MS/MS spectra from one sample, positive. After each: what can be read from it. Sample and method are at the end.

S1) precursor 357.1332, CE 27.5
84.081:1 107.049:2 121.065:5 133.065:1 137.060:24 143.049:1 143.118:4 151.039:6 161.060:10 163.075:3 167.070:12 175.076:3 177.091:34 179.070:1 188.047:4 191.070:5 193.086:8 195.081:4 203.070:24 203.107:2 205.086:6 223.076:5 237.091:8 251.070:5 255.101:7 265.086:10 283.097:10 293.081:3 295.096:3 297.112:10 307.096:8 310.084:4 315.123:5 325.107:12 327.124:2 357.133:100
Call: Ion formula C20H21O6+; adduct and structure open.

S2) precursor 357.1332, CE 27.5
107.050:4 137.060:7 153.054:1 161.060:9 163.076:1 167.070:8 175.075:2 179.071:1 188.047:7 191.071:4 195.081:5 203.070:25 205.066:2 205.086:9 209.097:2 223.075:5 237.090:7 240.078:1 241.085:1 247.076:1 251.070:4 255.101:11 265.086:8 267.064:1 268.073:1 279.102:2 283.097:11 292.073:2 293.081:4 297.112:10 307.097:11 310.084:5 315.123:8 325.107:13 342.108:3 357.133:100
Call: Ion formula C20H21O6+; adduct and structure open.

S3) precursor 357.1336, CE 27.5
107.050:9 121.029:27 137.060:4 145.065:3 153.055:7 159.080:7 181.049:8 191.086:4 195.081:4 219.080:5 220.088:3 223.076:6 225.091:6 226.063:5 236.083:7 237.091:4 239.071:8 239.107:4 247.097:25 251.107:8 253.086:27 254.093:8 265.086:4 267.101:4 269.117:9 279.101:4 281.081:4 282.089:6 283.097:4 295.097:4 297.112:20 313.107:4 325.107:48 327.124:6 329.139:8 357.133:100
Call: Ion formula C20H21O6+; adduct and structure open.

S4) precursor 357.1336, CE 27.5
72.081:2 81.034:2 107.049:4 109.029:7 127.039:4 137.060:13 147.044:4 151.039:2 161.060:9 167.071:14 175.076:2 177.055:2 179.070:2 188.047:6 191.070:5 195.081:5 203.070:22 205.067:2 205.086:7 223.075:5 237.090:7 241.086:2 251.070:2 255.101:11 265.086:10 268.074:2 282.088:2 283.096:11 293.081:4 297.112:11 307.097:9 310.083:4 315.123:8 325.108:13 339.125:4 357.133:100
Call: Ion formula C20H21O6+; adduct and structure open.

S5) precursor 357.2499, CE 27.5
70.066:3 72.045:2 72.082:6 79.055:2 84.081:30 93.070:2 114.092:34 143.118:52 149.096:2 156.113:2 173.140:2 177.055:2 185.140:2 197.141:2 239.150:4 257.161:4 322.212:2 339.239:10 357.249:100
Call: Likely formula C17H32N4O4 ([M+H]+, ion C17H33N4O4+). Likely class: Carboxylic acids and derivatives.

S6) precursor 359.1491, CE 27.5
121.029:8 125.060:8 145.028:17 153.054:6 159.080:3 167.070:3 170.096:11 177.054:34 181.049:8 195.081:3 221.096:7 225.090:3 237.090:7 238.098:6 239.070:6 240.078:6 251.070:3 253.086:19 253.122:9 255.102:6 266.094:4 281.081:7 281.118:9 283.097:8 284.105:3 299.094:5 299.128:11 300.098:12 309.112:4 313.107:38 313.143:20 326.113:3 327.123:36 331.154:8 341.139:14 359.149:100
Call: Likely formula C20H22O6 ([M+H]+, ion C20H23O6+). Likely class: 2-arylbenzofuran flavonoids.
Ranked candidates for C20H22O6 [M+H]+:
- 44% COc1cc(-c2cc3cc(CCCO)cc(OC)c3o2)cc(OC)c1O
- 56% not listed

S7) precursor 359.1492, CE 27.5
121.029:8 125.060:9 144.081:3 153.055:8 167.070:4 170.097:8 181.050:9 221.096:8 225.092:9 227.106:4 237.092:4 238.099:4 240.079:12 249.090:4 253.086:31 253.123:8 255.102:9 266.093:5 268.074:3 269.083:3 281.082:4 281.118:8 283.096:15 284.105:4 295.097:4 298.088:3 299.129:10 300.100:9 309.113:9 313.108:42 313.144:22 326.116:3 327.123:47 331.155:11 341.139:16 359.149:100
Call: Likely formula C20H22O6 ([M+H]+, ion C20H23O6+). Likely class: 2-arylbenzofuran flavonoids.
Ranked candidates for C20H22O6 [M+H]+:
- 49% COc1cc(-c2cc3cc(CCCO)cc(OC)c3o2)cc(OC)c1O
- 51% not listed

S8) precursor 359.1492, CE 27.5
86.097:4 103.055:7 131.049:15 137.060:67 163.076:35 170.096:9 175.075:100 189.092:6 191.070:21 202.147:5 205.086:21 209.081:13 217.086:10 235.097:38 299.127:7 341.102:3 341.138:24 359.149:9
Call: Main product ions: 235.097 C13H15O4+, 175.075 C11H11O2+, 163.076 C10H11O2+, 137.060 C8H9O2+. Likely formula C20H22O6 ([M+H]+, ion C20H23O6+).

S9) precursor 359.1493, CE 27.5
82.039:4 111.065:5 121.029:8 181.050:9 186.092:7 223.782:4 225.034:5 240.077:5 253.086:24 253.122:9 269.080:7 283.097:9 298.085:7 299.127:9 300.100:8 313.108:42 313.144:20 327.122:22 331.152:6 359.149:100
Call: Likely formula C20H22O6 ([M+H]+, ion C20H23O6+). Likely class: 2-arylbenzofuran flavonoids.
Ranked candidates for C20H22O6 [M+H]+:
- 49% COc1cc(-c2cc3cc(CCCO)cc(OC)c3o2)cc(OC)c1O
- 51% not listed

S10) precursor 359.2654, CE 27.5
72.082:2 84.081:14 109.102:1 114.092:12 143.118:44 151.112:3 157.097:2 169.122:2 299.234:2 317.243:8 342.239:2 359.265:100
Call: Likely formula C17H34N4O4 ([M+H]+, ion C17H35N4O4+).

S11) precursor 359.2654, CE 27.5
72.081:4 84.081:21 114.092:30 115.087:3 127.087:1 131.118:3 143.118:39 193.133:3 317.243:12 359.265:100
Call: Fragments: 143.118 C7H15N2O+, 114.092 C6H12NO+, 84.081 C5H10N+. Likely formula C17H34N4O4 ([M+H]+, ion C17H35N4O4+).

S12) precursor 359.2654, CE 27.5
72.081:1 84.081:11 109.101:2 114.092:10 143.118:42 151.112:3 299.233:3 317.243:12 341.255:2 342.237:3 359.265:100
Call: Likely formula C17H34N4O4 ([M+H]+, ion C17H35N4O4+).

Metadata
Species named by the depositors: Selaginella moellendorffii
Mass spectrometer: Q Exactive
Project: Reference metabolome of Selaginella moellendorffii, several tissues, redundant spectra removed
